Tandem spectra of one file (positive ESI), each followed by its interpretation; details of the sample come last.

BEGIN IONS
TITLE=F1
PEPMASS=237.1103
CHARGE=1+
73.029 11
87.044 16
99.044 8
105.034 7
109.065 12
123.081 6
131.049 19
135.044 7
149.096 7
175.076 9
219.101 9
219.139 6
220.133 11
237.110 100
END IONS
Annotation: Ion C11H18NaO4+, likely [M+Na]+ of C11H18O4; structure open. Another ion of the same compound would help confirm this. It comes off at 112 s.
Peak formulas, by exact mass: m/z 73.029 C3H5O2+ (C8H13NaO2 lost); m/z 87.044 C4H7O2+ (C7H11NaO2 lost); m/z 99.044 C5H7O2+ (C6H11NaO2 lost); m/z 105.034 C7H5O+ (C4H13NaO3 lost); m/z 109.065 C7H9O+ (C4H9NaO3 lost); m/z 123.081 C8H11O+ (C3H7NaO3 lost); m/z 131.049 C9H7O+ (C2H11NaO3 lost); m/z 135.044 C8H7O2+ (C3H11NaO2 lost); m/z 149.096 C10H13O+ (CH5NaO3 lost); m/z 237.110 precursor

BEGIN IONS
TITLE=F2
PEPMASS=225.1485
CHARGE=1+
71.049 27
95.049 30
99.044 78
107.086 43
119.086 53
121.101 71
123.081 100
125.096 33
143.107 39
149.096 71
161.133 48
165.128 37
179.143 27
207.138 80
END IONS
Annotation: Ion formula C13H21O3+; adduct and structure open. It comes off at 112 s.
Peak formulas, by exact mass: m/z 71.049 C4H7O+ (C9H14O2 lost); m/z 95.049 C6H7O+ (C7H14O2 lost); m/z 99.044 C5H7O2+ (C8H14O lost); m/z 107.086 C8H11+ (C5H10O3 lost); m/z 119.086 C9H11+ (C4H10O3 lost); m/z 121.101 C9H13+ (C4H8O3 lost); m/z 123.081 C8H11O+ (C5H10O2 lost); m/z 125.096 C8H13O+ (C5H8O2 lost); m/z 143.107 C8H15O2+ (C5H6O lost); m/z 149.096 C10H13O+ (C3H8O2 lost); m/z 161.133 C12H17+ (CH2O2 + H2O lost); m/z 165.128 C11H17O+ (C2H4O2 lost); m/z 179.143 C12H19O+ (CH2O2 lost); m/z 207.138 C13H19O2+ (H2O lost)

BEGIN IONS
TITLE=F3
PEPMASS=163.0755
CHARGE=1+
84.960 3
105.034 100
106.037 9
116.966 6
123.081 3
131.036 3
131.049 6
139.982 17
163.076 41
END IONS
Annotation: Ion formula C10H11O2+; adduct and structure open. It comes off at 112 s.
Chance of each structure for C10H10O2 [M+H]+: Benzoylacetone, CC(=O)CC(=O)c1ccccc1 0.10; Allyl benzoate, C=CCOC(=O)c1ccccc1 0.06; none of these 0.84
Peak formulas, by exact mass: m/z 105.034 C7H5O+ (C3H6O lost); m/z 131.049 C9H7O+ (CH4O lost); m/z 163.076 precursor

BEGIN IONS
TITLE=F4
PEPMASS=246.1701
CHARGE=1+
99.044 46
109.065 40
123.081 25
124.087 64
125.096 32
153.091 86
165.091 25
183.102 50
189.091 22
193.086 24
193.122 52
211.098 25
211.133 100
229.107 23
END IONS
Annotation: Ion C12H24NO4+, likely [M+NH4]+ of C12H20O4; structure open. It comes off at 118 s.
Chance of each structure for C12H20O4 [M+NH4]+: CC(=O)CCC(=O)CCCCCCC(=O)O (in silico) 0.06; 3-(5,6-dihydroxyheptyl)-4-methyl-2H-furan-5-one, CC1=C(CCCCC(O)C(C)O)COC1=O 0.04; none of these 0.90
Peak formulas, by exact mass: m/z 99.044 C5H7O2+ (C7H17NO2 lost); m/z 109.065 C7H9O+ (C5H15NO3 lost); m/z 123.081 C8H11O+ (C4H13NO3 lost); m/z 125.096 C8H13O+ (C4H11NO3 lost); m/z 153.091 C9H13O2+ (C3H11NO2 lost); m/z 165.091 C10H13O2+ (C2H11NO2 lost); m/z 183.102 C10H15O3+ (C2H9NO lost); m/z 193.122 C12H17O2+ (2 H2O + NH3 lost); m/z 211.133 C12H19O3+ (H2O + NH3 lost)

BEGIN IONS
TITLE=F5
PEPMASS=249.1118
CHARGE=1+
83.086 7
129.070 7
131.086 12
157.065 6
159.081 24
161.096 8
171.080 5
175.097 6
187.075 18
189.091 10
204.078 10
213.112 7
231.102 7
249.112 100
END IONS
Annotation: Ion formula C14H17O4+; adduct and structure open. It comes off at 120 s.
Peak formulas, by exact mass: m/z 83.086 C6H11+ (C8H6O4 lost); m/z 129.070 C10H9+ (C4H8O4 lost); m/z 131.086 C10H11+ (C4H6O4 lost); m/z 157.065 C11H9O+ (C3H8O3 lost); m/z 159.081 C11H11O+ (C3H6O3 lost); m/z 161.096 C11H13O+ (C3H4O3 lost); m/z 171.080 C12H11O+ (C2H6O3 lost); m/z 187.075 C12H11O2+ (C2H6O2 lost); m/z 189.091 C12H13O2+ (C2H4O2 lost); m/z 204.078 C12H12O3+•; m/z 231.102 C14H15O3+ (H2O lost); m/z 249.112 precursor

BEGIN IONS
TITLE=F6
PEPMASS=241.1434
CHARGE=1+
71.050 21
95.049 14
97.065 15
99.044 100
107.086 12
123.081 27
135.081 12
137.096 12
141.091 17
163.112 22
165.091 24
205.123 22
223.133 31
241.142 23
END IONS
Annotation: Ion formula C13H21O4+; adduct and structure open. It comes off at 120 s.
Peak formulas, by exact mass: m/z 71.050 C4H7O+ (C9H14O3 lost); m/z 95.049 C6H7O+ (C7H14O3 lost); m/z 97.065 C6H9O+ (C7H12O3 lost); m/z 99.044 C5H7O2+ (C8H14O2 lost); m/z 107.086 C8H11+ (C5H10O4 lost); m/z 123.081 C8H11O+ (C5H10O3 lost); m/z 135.081 C9H11O+ (C4H10O3 lost); m/z 137.096 C9H13O+ (C4H8O3 lost); m/z 141.091 C8H13O2+ (C5H8O2 lost); m/z 163.112 C11H15O+ (C2H6O3 lost); m/z 165.091 C10H13O2+ (C3H8O2 lost); m/z 205.123 C13H17O2+ (2 H2O lost); m/z 223.133 C13H19O3+ (H2O lost); m/z 241.142 precursor

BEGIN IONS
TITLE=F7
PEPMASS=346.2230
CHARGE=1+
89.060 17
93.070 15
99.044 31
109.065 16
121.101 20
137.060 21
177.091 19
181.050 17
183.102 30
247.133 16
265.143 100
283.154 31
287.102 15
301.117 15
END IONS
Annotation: Ion C17H32NO6+, likely [M+NH4]+ of C17H28O6; structure open. It comes off at 127 s.
Peak formulas, by exact mass: m/z 89.060 C4H9O2+; m/z 93.070 C7H9+; m/z 99.044 C5H7O2+; m/z 109.065 C7H9O+; m/z 121.101 C9H13+; m/z 137.060 C8H9O2+; m/z 177.091 C11H13O2+ (C6H19NO4 lost); m/z 181.050 C9H9O4+ (C8H23NO2 lost); m/z 183.102 C10H15O3+ (C7H17NO3 lost); m/z 247.133 C15H19O3+ (C2H13NO3 lost); m/z 265.143 C15H21O4+ (C2H11NO2 lost); m/z 283.154 C15H23O5+ (C2H9NO lost)

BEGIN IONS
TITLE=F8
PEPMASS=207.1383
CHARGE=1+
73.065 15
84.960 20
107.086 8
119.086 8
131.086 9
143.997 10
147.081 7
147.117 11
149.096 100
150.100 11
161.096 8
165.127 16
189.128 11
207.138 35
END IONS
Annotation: Ion formula C13H19O2+; adduct and structure open. It comes off at 128 s.
Peak formulas, by exact mass: m/z 73.065 C4H9O+ (C9H10O lost); m/z 107.086 C8H11+ (C5H8O2 lost); m/z 119.086 C9H11+ (C4H8O2 lost); m/z 131.086 C10H11+ (C3H8O2 lost); m/z 147.081 C10H11O+ (C3H8O lost); m/z 147.117 C11H15+ (C2H4O2 lost); m/z 149.096 C10H13O+ (C3H6O lost); m/z 161.096 C11H13O+ (C2H6O lost); m/z 165.127 C11H17O+ (C2H2O lost); m/z 189.128 C13H17O+ (H2O lost); m/z 207.138 precursor

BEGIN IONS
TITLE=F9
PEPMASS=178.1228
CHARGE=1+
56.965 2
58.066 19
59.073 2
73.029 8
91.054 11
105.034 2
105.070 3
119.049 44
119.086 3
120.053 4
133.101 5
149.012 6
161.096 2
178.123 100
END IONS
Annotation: Ion formula C11H16NO+; adduct and structure open. It comes off at 132 s.
Chance of each structure for C11H16NO [M]+: (2-formylphenyl)methyl-trimethylazanium, C[N+](C)(C)Cc1ccccc1C=O 0.16; trimethyl(phenacyl)azanium, C[N+](C)(C)CC(=O)c1ccccc1 0.09; (3-formylphenyl)methyl-trimethylazanium, C[N+](C)(C)Cc1cccc(C=O)c1 0.06; none of these 0.69
Peak formulas, by exact mass: m/z 58.066 C3H8N+ (C8H8O lost); m/z 91.054 C7H7+ (C4H9NO lost); m/z 105.034 C7H5O+ (C4H11N lost); m/z 105.070 C8H9+ (C3H7NO lost); m/z 119.049 C8H7O+ (C3H9N lost); m/z 119.086 C9H11+ (C2H5NO lost); m/z 133.101 C10H13+ (CH3NO lost); m/z 161.096 C11H13O+ (NH3 lost); m/z 178.123 precursor

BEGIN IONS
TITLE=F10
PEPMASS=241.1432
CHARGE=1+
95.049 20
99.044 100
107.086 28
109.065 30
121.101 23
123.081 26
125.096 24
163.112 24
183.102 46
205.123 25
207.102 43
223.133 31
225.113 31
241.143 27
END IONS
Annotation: Ion formula C13H21O4+; adduct and structure open. It comes off at 132 s.
Peak formulas, by exact mass: m/z 95.049 C6H7O+ (C7H14O3 lost); m/z 99.044 C5H7O2+ (C8H14O2 lost); m/z 107.086 C8H11+ (C5H10O4 lost); m/z 109.065 C7H9O+ (C6H12O3 lost); m/z 121.101 C9H13+ (C4H8O4 lost); m/z 123.081 C8H11O+ (C5H10O3 lost); m/z 125.096 C8H13O+ (C5H8O3 lost); m/z 163.112 C11H15O+ (C2H6O3 lost); m/z 183.102 C10H15O3+ (C3H6O lost); m/z 205.123 C13H17O2+ (2 H2O lost); m/z 207.102 C12H15O3+ (CH6O lost); m/z 223.133 C13H19O3+ (H2O lost); m/z 225.113 C12H17O4+ (CH4 lost); m/z 241.143 precursor

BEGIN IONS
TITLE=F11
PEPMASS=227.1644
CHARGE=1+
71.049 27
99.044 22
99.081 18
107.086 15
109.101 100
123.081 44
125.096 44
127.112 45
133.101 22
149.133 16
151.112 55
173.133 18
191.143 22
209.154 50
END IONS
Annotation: Ion formula C13H23O3+; adduct and structure open. It comes off at 135 s.
Peak formulas, by exact mass: m/z 71.049 C4H7O+ (C9H16O2 lost); m/z 99.044 C5H7O2+ (C8H16O lost); m/z 99.081 C6H11O+ (C7H12O2 lost); m/z 107.086 C8H11+ (C5H12O3 lost); m/z 109.101 C8H13+ (C5H10O3 lost); m/z 123.081 C8H11O+ (C5H12O2 lost); m/z 125.096 C8H13O+ (C5H10O2 lost); m/z 127.112 C8H15O+ (C5H8O2 lost); m/z 133.101 C10H13+ (C3H10O3 lost); m/z 149.133 C11H17+ (C2H6O3 lost); m/z 151.112 C10H15O+ (C3H8O2 lost); m/z 173.133 C13H17+ (3 H2O lost); m/z 191.143 C13H19O+ (2 H2O lost); m/z 209.154 C13H21O2+ (H2O lost)

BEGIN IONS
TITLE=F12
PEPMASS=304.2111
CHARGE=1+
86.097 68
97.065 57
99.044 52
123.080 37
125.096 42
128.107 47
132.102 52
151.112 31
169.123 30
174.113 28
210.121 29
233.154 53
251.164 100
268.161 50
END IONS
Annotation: Ion formula C15H30NO5+; adduct and structure open. It comes off at 136 s.
Peak formulas, by exact mass: m/z 97.065 C6H9O+; m/z 99.044 C5H7O2+; m/z 123.080 C8H11O+ (C7H19NO4 lost); m/z 125.096 C8H13O+ (C7H17NO4 lost); m/z 151.112 C10H15O+ (C5H15NO4 lost); m/z 169.123 C10H17O2+ (C5H13NO3 lost); m/z 174.113 C8H16NO3+ (C7H14O2 lost); m/z 233.154 C15H21O2+ (H9NO3 lost); m/z 251.164 C15H23O3+ (2 H2O + NH3 lost)

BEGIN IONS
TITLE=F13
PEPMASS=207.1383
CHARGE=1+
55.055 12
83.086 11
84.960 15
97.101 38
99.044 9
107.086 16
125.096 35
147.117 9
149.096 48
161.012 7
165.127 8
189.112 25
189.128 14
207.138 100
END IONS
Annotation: Ion formula C13H19O2+; adduct and structure open. It comes off at 139 s.
Peak formulas, by exact mass: m/z 55.055 C4H7+ (C9H12O2 lost); m/z 83.086 C6H11+ (C7H8O2 lost); m/z 97.101 C7H13+ (C6H6O2 lost); m/z 99.044 C5H7O2+ (C8H12 lost); m/z 107.086 C8H11+ (C5H8O2 lost); m/z 125.096 C8H13O+ (C5H6O lost); m/z 147.117 C11H15+ (C2H4O2 lost); m/z 149.096 C10H13O+ (C3H6O lost); m/z 165.127 C11H17O+ (C2H2O lost); m/z 189.128 C13H17O+ (H2O lost); m/z 207.138 precursor

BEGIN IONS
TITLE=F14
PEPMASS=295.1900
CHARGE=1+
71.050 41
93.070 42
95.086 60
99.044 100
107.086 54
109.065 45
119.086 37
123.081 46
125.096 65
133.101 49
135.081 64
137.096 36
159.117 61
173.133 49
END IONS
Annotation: Ion formula C17H27O4+; adduct and structure open. It comes off at 141 s.
Peak formulas, by exact mass: m/z 71.050 C4H7O+; m/z 93.070 C7H9+; m/z 95.086 C7H11+; m/z 99.044 C5H7O2+ (C12H20O2 lost); m/z 107.086 C8H11+ (C9H16O4 lost); m/z 109.065 C7H9O+ (C10H18O3 lost); m/z 119.086 C9H11+ (C8H16O4 lost); m/z 123.081 C8H11O+ (C9H16O3 lost); m/z 125.096 C8H13O+ (C9H14O3 lost); m/z 133.101 C10H13+ (C7H14O4 lost); m/z 135.081 C9H11O+ (C8H16O3 lost); m/z 137.096 C9H13O+ (C8H14O3 lost); m/z 159.117 C12H15+ (C5H12O4 lost); m/z 173.133 C13H17+ (C4H10O4 lost)

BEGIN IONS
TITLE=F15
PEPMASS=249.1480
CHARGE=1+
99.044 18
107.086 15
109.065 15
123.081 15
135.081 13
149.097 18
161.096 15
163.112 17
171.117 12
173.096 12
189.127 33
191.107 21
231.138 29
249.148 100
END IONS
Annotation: Ion formula C15H21O3+; adduct and structure open. It comes off at 142 s.
Peak formulas, by exact mass: m/z 99.044 C5H7O2+ (C10H14O lost); m/z 107.086 C8H11+ (C7H10O3 lost); m/z 109.065 C7H9O+ (C8H12O2 lost); m/z 123.081 C8H11O+ (C7H10O2 lost); m/z 135.081 C9H11O+ (C6H10O2 lost); m/z 149.097 C10H13O+ (C5H8O2 lost); m/z 161.096 C11H13O+ (C4H8O2 lost); m/z 163.112 C11H15O+ (C4H6O2 lost); m/z 171.117 C13H15+ (C2H6O3 lost); m/z 173.096 C12H13O+ (C3H8O2 lost); m/z 189.127 C13H17O+ (C2H4O2 lost); m/z 191.107 C12H15O2+ (C3H6O lost); m/z 231.138 C15H19O2+ (H2O lost); m/z 249.148 precursor

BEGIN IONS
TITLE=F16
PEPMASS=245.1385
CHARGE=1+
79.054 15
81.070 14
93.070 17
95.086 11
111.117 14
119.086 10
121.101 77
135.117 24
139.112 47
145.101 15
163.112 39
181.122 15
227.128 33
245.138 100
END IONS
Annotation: Ion C12H21O5+, likely [M+H]+ of C12H20O5; structure open. It comes off at 143 s.
Chance of each structure for C12H20O5 [M+H]+: Pandangolide 1a, CC1CCCCCC(O)C(=O)C(O)CC(=O)O1 0.09; 6-[5-(carboxymethyl)oxolan-2-yl]hexanoic acid, O=C(O)CCCCCC1CCC(CC(=O)O)O1 0.05; O=C(O)CCCCCCCC1OC(=O)CC1O 0.03; none of these 0.83
Peak formulas, by exact mass: m/z 79.054 C6H7+ (C6H14O5 lost); m/z 81.070 C6H9+ (C6H12O5 lost); m/z 93.070 C7H9+ (C5H12O5 lost); m/z 95.086 C7H11+ (C5H10O5 lost); m/z 111.117 C8H15+ (C4H6O5 lost); m/z 119.086 C9H11+ (C3H10O5 lost); m/z 121.101 C9H13+ (C3H8O5 lost); m/z 135.117 C10H15+ (C2H6O5 lost); m/z 139.112 C9H15O+ (C3H6O4 lost); m/z 145.101 C11H13+ (CH8O5 lost); m/z 163.112 C11H15O+ (CH6O4 lost); m/z 181.122 C11H17O2+ (CH2O2 + H2O lost); m/z 227.128 C12H19O4+ (H2O lost); m/z 245.138 precursor

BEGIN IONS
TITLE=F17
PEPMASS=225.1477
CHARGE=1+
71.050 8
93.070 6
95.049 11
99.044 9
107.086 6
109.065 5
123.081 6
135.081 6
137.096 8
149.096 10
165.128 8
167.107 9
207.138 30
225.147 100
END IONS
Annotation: No confident match or formula. It comes off at 145 s.

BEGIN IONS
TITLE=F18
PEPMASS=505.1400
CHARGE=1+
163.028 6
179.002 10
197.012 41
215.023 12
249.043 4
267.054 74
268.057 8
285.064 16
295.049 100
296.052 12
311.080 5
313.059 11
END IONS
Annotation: Not annotated. It comes off at 148 s.

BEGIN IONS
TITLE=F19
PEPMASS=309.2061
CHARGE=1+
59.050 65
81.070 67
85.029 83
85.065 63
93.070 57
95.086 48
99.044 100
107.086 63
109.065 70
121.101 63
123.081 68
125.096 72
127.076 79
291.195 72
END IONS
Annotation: Ion formula C18H29O4+; adduct and structure open. It comes off at 151 s.
Peak formulas, by exact mass: m/z 59.050 C3H7O+; m/z 81.070 C6H9+; m/z 85.029 C4H5O2+; m/z 85.065 C5H9O+; m/z 93.070 C7H9+; m/z 95.086 C7H11+; m/z 99.044 C5H7O2+; m/z 107.086 C8H11+; m/z 109.065 C7H9O+; m/z 121.101 C9H13+ (C9H16O4 lost); m/z 123.081 C8H11O+ (C10H18O3 lost); m/z 125.096 C8H13O+ (C10H16O3 lost); m/z 127.076 C7H11O2+ (C11H18O2 lost); m/z 291.195 C18H27O3+ (H2O lost)

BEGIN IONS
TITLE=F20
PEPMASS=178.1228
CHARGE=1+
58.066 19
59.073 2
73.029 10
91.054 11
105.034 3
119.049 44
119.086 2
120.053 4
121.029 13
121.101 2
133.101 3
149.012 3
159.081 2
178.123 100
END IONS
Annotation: Ion formula C11H16NO+; adduct and structure open. It comes off at 155 s.
Chance of each structure for C11H16NO [M]+: trimethyl(phenacyl)azanium, C[N+](C)(C)CC(=O)c1ccccc1 0.22; (2-formylphenyl)methyl-trimethylazanium, C[N+](C)(C)Cc1ccccc1C=O 0.06; (3-formylphenyl)methyl-trimethylazanium, C[N+](C)(C)Cc1cccc(C=O)c1 0.05; none of these 0.67
Peak formulas, by exact mass: m/z 58.066 C3H8N+ (C8H8O lost); m/z 91.054 C7H7+ (C4H9NO lost); m/z 105.034 C7H5O+ (C4H11N lost); m/z 119.049 C8H7O+ (C3H9N lost); m/z 119.086 C9H11+ (C2H5NO lost); m/z 121.101 C9H13+ (C2H3NO lost); m/z 133.101 C10H13+ (CH3NO lost); m/z 178.123 precursor

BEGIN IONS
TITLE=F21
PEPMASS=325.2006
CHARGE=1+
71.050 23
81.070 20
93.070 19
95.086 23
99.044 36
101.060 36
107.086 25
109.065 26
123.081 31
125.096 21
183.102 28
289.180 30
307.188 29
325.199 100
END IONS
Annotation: Unassigned. It comes off at 158 s.

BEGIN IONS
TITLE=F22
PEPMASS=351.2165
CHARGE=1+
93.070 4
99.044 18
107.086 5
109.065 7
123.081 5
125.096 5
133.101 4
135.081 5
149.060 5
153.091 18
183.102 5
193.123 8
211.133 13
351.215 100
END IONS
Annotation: The ion is best explained as C20H31O5+. It comes off at 159 s.
Peak formulas, by exact mass: m/z 93.070 C7H9+; m/z 99.044 C5H7O2+; m/z 107.086 C8H11+; m/z 109.065 C7H9O+; m/z 123.081 C8H11O+; m/z 125.096 C8H13O+; m/z 133.101 C10H13+; m/z 135.081 C9H11O+; m/z 149.060 C9H9O2+; m/z 153.091 C9H13O2+ (C11H18O3 lost); m/z 183.102 C10H15O3+ (C10H16O2 lost); m/z 193.123 C12H17O2+ (C8H14O3 lost); m/z 211.133 C12H19O3+ (C8H12O2 lost); m/z 351.215 precursor

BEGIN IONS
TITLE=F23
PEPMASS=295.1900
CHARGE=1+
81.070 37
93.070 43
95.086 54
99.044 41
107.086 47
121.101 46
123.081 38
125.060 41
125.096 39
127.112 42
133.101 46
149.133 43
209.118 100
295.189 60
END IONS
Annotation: Unassigned. It comes off at 160 s.

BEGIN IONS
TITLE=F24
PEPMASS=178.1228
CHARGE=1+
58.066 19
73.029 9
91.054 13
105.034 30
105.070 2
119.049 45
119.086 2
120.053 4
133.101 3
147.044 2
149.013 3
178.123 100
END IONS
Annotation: Ion formula C11H16NO+; adduct and structure open. It comes off at 166 s.
Chance of each structure for C11H16NO [M]+: (2-formylphenyl)methyl-trimethylazanium, C[N+](C)(C)Cc1ccccc1C=O 0.16; trimethyl(phenacyl)azanium, C[N+](C)(C)CC(=O)c1ccccc1 0.09; (3-formylphenyl)methyl-trimethylazanium, C[N+](C)(C)Cc1cccc(C=O)c1 0.06; none of these 0.69
Peak formulas, by exact mass: m/z 58.066 C3H8N+ (C8H8O lost); m/z 91.054 C7H7+ (C4H9NO lost); m/z 105.034 C7H5O+ (C4H11N lost); m/z 119.049 C8H7O+ (C3H9N lost); m/z 119.086 C9H11+ (C2H5NO lost); m/z 133.101 C10H13+ (CH3NO lost); m/z 178.123 precursor

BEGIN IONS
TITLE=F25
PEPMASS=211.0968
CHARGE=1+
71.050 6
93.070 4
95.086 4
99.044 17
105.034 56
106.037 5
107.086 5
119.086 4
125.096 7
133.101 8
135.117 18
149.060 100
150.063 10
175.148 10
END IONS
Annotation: Ion C11H15O4+, likely [M+H]+ of C11H14O4; structure open. Class: Benzene and substituted derivatives. It comes off at 170 s.
Chance of each structure for C11H14O4 [M+H]+: 2-(2-Hydroxyethoxy)ethyl benzoate, O=C(OCCOCCO)c1ccccc1 0.37; none of these 0.63
Peak formulas, by exact mass: m/z 71.050 C4H7O+ (C7H8O3 lost); m/z 93.070 C7H9+ (C4H6O4 lost); m/z 95.086 C7H11+ (C4H4O4 lost); m/z 99.044 C5H7O2+ (C6H8O2 lost); m/z 105.034 C7H5O+ (C4H10O3 lost); m/z 107.086 C8H11+ (C3H4O4 lost); m/z 119.086 C9H11+ (C2H4O4 lost); m/z 125.096 C8H13O+ (C3H2O3 lost); m/z 133.101 C10H13+ (CH2O4 lost); m/z 149.060 C9H9O2+ (C2H6O2 lost)

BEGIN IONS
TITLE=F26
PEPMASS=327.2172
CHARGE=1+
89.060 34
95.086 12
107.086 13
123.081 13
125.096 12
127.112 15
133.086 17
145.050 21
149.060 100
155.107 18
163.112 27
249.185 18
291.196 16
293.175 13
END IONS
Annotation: Ion formula C18H31O5+; adduct and structure open. It comes off at 170 s.
Peak formulas, by exact mass: m/z 95.086 C7H11+; m/z 107.086 C8H11+; m/z 123.081 C8H11O+; m/z 125.096 C8H13O+; m/z 127.112 C8H15O+; m/z 145.050 C6H9O4+ (C12H22O lost); m/z 149.060 C9H9O2+ (C9H22O3 lost); m/z 155.107 C9H15O2+ (C9H16O3 lost); m/z 163.112 C11H15O+ (C7H16O4 lost); m/z 249.185 C16H25O2+ (C2H6O3 lost); m/z 291.196 C18H27O3+ (2 H2O lost); m/z 293.175 C17H25O4+ (CH6O lost)

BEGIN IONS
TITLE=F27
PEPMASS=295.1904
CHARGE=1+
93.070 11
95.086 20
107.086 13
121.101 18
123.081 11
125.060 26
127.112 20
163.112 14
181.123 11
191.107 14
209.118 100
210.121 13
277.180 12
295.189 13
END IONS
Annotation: Ion formula C17H27O4+; adduct and structure open. It comes off at 171 s.
Peak formulas, by exact mass: m/z 93.070 C7H9+; m/z 95.086 C7H11+; m/z 107.086 C8H11+ (C9H16O4 lost); m/z 121.101 C9H13+ (C8H14O4 lost); m/z 123.081 C8H11O+ (C9H16O3 lost); m/z 125.060 C7H9O2+ (C10H18O2 lost); m/z 127.112 C8H15O+ (C9H12O3 lost); m/z 163.112 C11H15O+ (C6H12O3 lost); m/z 181.123 C11H17O2+ (C6H10O2 lost); m/z 191.107 C12H15O2+ (C5H12O2 lost); m/z 209.118 C12H17O3+ (C5H10O lost); m/z 277.180 C17H25O3+ (H2O lost); m/z 295.189 precursor

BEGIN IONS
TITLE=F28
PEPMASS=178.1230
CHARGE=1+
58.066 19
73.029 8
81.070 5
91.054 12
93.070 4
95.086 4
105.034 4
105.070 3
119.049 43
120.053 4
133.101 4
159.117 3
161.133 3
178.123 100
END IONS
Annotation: Ion formula C11H16NO+; adduct and structure open. It comes off at 176 s.
Chance of each structure for C11H16NO [M]+: (2-formylphenyl)methyl-trimethylazanium, C[N+](C)(C)Cc1ccccc1C=O 0.16; trimethyl(phenacyl)azanium, C[N+](C)(C)CC(=O)c1ccccc1 0.09; (3-formylphenyl)methyl-trimethylazanium, C[N+](C)(C)Cc1cccc(C=O)c1 0.06; none of these 0.69
Peak formulas, by exact mass: m/z 58.066 C3H8N+ (C8H8O lost); m/z 81.070 C6H9+ (C5H7NO lost); m/z 91.054 C7H7+ (C4H9NO lost); m/z 93.070 C7H9+ (C4H7NO lost); m/z 95.086 C7H11+ (C4H5NO lost); m/z 105.034 C7H5O+ (C4H11N lost); m/z 105.070 C8H9+ (C3H7NO lost); m/z 119.049 C8H7O+ (C3H9N lost); m/z 133.101 C10H13+ (CH3NO lost); m/z 178.123 precursor

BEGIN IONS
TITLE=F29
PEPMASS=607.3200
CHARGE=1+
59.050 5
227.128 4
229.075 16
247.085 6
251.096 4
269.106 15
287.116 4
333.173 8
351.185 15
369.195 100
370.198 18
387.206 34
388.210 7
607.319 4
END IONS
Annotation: Not annotated. It comes off at 178 s.

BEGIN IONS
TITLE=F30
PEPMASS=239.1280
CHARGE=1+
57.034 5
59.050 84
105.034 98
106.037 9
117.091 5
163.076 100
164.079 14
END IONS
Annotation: Ion C13H19O4+, likely [M+H]+ of C13H18O4; structure open. It comes off at 183 s.
Chance of each structure for C13H18O4 [M+H]+: 2-[2-(2-methoxyethoxy)ethoxy]-1-phenylethanone, COCCOCCOCC(=O)c1ccccc1 0.14; 1-(2-hydroxypropoxy)propan-2-yl benzoate, CC(O)COCC(C)OC(=O)c1ccccc1 0.09; none of these 0.77
Peak formulas, by exact mass: m/z 57.034 C3H5O+ (C10H14O3 lost); m/z 59.050 C3H7O+ (C10H12O3 lost); m/z 105.034 C7H5O+ (C6H14O3 lost); m/z 117.091 C6H13O2+ (C7H6O2 lost); m/z 163.076 C10H11O2+ (C3H8O2 lost)

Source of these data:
Organism or sample type: Homo sapiens
Instrument: Q Exactive
Method: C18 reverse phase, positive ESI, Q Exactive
Extract: ethanol-water (9:1)
Material: feces
Time: day 3
Keywords: SEED, untargeted metabolomics, fecal
